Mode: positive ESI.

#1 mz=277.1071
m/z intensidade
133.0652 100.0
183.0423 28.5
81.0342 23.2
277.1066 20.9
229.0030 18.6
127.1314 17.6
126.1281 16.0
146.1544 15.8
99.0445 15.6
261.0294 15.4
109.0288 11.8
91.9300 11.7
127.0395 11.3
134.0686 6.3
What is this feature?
Composition C15H17O5+; not identified further. RT 128 s.
Fragment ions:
- 81.0342 C5H5O+
- 99.0445 C5H7O2+
- 109.0288 C6H5O2+
- 127.0395 C6H7O3+
- 133.0652 C9H9O+
- 277.1066 C15H17O5+ (precursor)

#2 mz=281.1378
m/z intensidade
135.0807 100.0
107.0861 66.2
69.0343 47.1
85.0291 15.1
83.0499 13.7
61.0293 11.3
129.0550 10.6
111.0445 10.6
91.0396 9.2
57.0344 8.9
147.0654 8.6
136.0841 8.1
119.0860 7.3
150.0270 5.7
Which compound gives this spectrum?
Composition C15H21O5+; not identified further. RT 132 s.
Fragment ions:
- 57.0344 C3H5O+
- 61.0293 C2H5O2+
- 69.0343 C4H5O+
- 83.0499 C5H7O+
- 85.0291 C4H5O2+
- 91.0396 C3H7O3+
- 107.0861 C8H11+
- 111.0445 C6H7O2+
- 119.0860 C9H11+
- 129.0550 C6H9O3+
- 135.0807 C9H11O+
- 147.0654 C6H11O4+
Candidates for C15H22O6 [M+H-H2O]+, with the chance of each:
- Cc1ccc(C2OC(CO)C(O)C(C(O)CO)O2)cc1C, p=27%
- Cc1ccc(C2OCC(O)C(C(O)C(O)CO)O2)cc1C, p=9%
- Cc1ccc(C2OCC(O)C(C(O)C(O)CO)O2)c(C)c1, p=7%
- none of these, p=57%

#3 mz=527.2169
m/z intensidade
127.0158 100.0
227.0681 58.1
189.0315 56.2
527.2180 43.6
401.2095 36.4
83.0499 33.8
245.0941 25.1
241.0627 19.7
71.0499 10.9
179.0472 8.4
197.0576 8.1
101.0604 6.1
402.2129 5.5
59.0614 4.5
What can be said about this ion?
Ion C22H41O10P2+, likely [M+H]+ of C22H40O10P2; structure open. RT 130 s.
Fragment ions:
- 71.0499 C4H7O+
- 83.0499 C5H7O+
- 101.0604 C5H9O2+
- 127.0158 C2H8O4P+
- 179.0472 C6H12O4P+
- 189.0315 C7H10O4P+
- 197.0576 C6H14O5P+
- 227.0681 C7H16O6P+
- 241.0627 C11H14O4P+
- 245.0941 C11H18O4P+
- 401.2095 C20H34O6P+
- 527.2180 C22H41O10P2+ (precursor)
Candidates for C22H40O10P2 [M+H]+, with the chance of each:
- COP(=O)(OC)OCC(CO)(CO)COP(=O)(OC)Oc1ccc(C(C)(C)C)cc1C(C)(C)C (in silico), p=13%
- COP(=O)(OC)OCC(CO)(CO)COP(=O)(OC)Oc1c(C(C)(C)C)cccc1C(C)(C)C (in silico), p=4%
- none of these, p=83%

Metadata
Organism or sample type: Homo sapiens
Instrument: Q-Exactive
Study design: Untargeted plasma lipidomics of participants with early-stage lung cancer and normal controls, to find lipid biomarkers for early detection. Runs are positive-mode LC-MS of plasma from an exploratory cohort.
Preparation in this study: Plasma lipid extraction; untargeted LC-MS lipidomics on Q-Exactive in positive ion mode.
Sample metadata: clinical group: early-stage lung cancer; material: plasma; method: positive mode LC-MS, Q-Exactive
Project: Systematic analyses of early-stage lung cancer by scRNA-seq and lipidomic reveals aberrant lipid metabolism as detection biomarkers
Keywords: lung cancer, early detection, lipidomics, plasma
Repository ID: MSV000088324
